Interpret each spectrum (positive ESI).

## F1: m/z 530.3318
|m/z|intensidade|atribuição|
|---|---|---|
|105.0703|37|C8H9+|
|109.1018|37|C8H13+|
|119.0858|40|C9H11+|
|147.1165|35|C11H15+|
|161.1327|76|C12H17+|
|175.1484|45|C13H19+|
|241.1959|64|C18H25+|
|259.2049|100|C18H27O+|
|351.2525|69|C21H35O4+ (loss of C6H13NO5)|
|351.2597|74||
-> The ion is C27H48NO9+. Confidence 0.97. Eluted at 9.2 min.

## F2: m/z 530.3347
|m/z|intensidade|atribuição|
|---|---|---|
|95.0854|30|C7H11+|
|109.1024|33||
|119.0854|35|C9H11+|
|133.1043|30||
|159.1182|36||
|161.1323|57|C12H17+|
|175.1472|46|C13H19+|
|241.1965|62|C18H25+|
|259.2063|100|C18H27O+|
|351.2582|69||
-> Ion C27H48NO9+, likely [M+NH4]+ of C27H44O9; structure open. Confidence 0.94. Eluted at 9.2 min.

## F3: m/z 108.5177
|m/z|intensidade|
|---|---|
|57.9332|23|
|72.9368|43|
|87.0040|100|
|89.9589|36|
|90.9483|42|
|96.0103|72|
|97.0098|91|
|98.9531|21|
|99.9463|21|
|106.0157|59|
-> Unknown. Eluted at 9.3 min.

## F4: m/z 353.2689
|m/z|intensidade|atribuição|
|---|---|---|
|81.0699|54|C6H9+|
|93.0704|39|C7H9+|
|95.0856|66|C7H11+|
|107.0856|53|C8H11+|
|109.1020|45|C8H13+|
|121.1020|30|C9H13+|
|135.1162|42|C10H15+|
|243.2108|26|C18H27+ (loss of C3H10O4)|
|261.2211|100|C18H29O+ (loss of C3H8O3)|
|262.2244|24||
-> The ion is C21H37O4+. Likely class: Fatty Acyls. Confidence 1.00. Eluted at 9.3 min.

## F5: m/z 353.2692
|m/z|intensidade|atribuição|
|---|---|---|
|81.0700|33|C6H9+|
|93.0697|53|C7H9+|
|95.0855|77|C7H11+|
|107.0855|48|C8H11+|
|109.1015|35|C8H13+|
|121.1006|41|C9H13+|
|135.1165|37|C10H15+|
|149.1321|32|C11H17+|
|243.2138|30||
|261.2210|100|C18H29O+ (loss of C3H8O3)|
-> The ion is C21H37O4+. Likely class: Fatty Acyls. Confidence 1.00. Eluted at 9.4 min.

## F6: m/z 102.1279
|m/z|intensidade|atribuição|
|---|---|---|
|46.0652|11|C2H8N+ (loss of C4H8)|
|58.0651|47|C3H8N+ (loss of C3H8)|
|72.0809|9|C4H10N+ (loss of C2H6)|
|74.0970|10|C4H12N+ (loss of C2H4)|
|77.0079|8||
|85.0283|9||
|88.0233|6||
|97.0062|7||
|100.0246|6||
|102.1277|100|C6H16N+ (precursor)|
-> Ion C6H16N+, likely [M+H]+ of C6H15N; structure open. Likely class: Organonitrogen compounds. Confidence 0.97. Eluted at 9.4 min.
Ranked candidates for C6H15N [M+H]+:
- Triethylamine, CCN(CC)CC (0.36)
- hexylamine, CCCCCCN (0.34)
- something else (0.30)

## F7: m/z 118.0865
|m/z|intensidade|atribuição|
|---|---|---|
|55.0539|19|C4H7+ (loss of CH5NO2)|
|58.0650|100|C3H8N+ (loss of C2H4O2)|
|59.0725|26||
|60.0441|78|C2H6NO+ (loss of C3H6O)|
|72.0810|26|C4H10N+ (loss of CH2O2)|
|90.9488|22||
|107.9726|33||
|110.9578|27||
|112.9536|39||
|118.0858|89|C5H12NO2+ (precursor)|
-> The ion is C5H12NO2+. Confidence 0.92. Eluted at 9.4 min.

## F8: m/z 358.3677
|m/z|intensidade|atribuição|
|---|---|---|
|60.0443|26|C2H6NO+|
|81.0712|13||
|95.0861|22|C7H11+|
|109.1025|12||
|310.3483|14|C21H44N+ (loss of CH4O2)|
|321.2729|9||
|340.3591|100|C22H46NO+ (loss of H2O)|
|341.3578|20||
|341.3734|12||
|358.3655|21|C22H48NO2+ (precursor)|
-> The ion is C22H48NO2+. Confidence 0.98. Eluted at 9.5 min.

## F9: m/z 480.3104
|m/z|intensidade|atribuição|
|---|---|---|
|62.0597|14|C2H8NO+|
|97.1024|11||
|216.0621|12|C5H15NO6P+|
|308.3001|19||
|339.2919|100||
|340.2935|21||
|340.3050|26||
|419.2536|12|C21H40O6P+ (loss of C2H7NO)|
|462.2964|16|C23H45NO6P+ (loss of H2O)|
|480.3142|15|C23H47NO7P+ (precursor)|
-> LPE 18:1, C23H46NO7P, [M+H]+; lysophosphatidylethanolamine by its class-specific fragments. Eluted at 9.6 min.

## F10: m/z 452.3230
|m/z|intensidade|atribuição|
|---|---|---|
|89.0598|61|C4H9O2+|
|107.0699|21|C4H11O3+|
|145.1220|65|C8H17O2+|
|155.0703|100|C8H11O3+|
|157.0861|41|C8H13O3+|
|163.1315|71||
|217.1099|31|C13H15NO2+•|
|255.1572|26||
|273.1712|24||
|317.1947|42||
-> The ion is C22H46NO8+. Confidence 0.99. Eluted at 9.6 min.

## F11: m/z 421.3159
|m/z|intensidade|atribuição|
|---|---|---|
|69.0339|25|C4H5O+|
|83.0493|28|C5H7O+|
|85.0287|16|C4H5O2+|
|99.0464|26||
|111.0445|38|C6H7O2+|
|129.0546|100|C6H9O3+|
|147.0656|51|C6H11O4+|
|165.0757|25|C6H13O5+|
|239.2367|25|C16H31O+ (loss of C6H14O6)|
|385.2917|24||
-> Ion C22H45O7+, likely [M+H]+ of C22H44O7; structure open. Likely class: Fatty Acyls. Confidence 0.96. Eluted at 9.8 min.
Ranked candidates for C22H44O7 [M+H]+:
- 2,3,4,5,6-pentahydroxyhexyl hexadecanoate, CCCCCCCCCCCCCCCC(=O)OCC(O)C(O)C(O)C(O)CO (0.18)
- CCCCCCCCCCCCCCCC(=O)OC(C(O)CO)C(O)C(O)CO (0.11)
- something else (0.71)

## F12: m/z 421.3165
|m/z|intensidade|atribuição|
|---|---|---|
|71.0851|14|C5H11+|
|83.0490|21|C5H7O+|
|85.0279|24|C4H5O2+|
|99.0446|25|C5H7O2+|
|111.0446|41|C6H7O2+|
|129.0543|100|C6H9O3+|
|147.0653|64|C6H11O4+|
|165.0757|49|C6H13O5+|
|239.2390|25||
|385.3010|29||
-> Ion C22H45O7+, likely [M+H]+ of C22H44O7; structure open. Confidence 0.97. Eluted at 9.8 min.
Ranked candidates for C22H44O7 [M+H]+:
- 2,3,4,5,6-pentahydroxyhexyl hexadecanoate, CCCCCCCCCCCCCCCC(=O)OCC(O)C(O)C(O)C(O)CO (0.20)
- CCCCCCCCCCCCCCCC(=O)OC(C(O)CO)C(O)C(O)CO (0.10)
- CCCCCCCCCCCCCCCC(=O)OC(CO)C(O)C(O)C(O)CO (0.05)
- something else (0.65)

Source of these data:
Organism: Dictyotales
Acquired on: UHPLC-ESI-MS qTof
Preparation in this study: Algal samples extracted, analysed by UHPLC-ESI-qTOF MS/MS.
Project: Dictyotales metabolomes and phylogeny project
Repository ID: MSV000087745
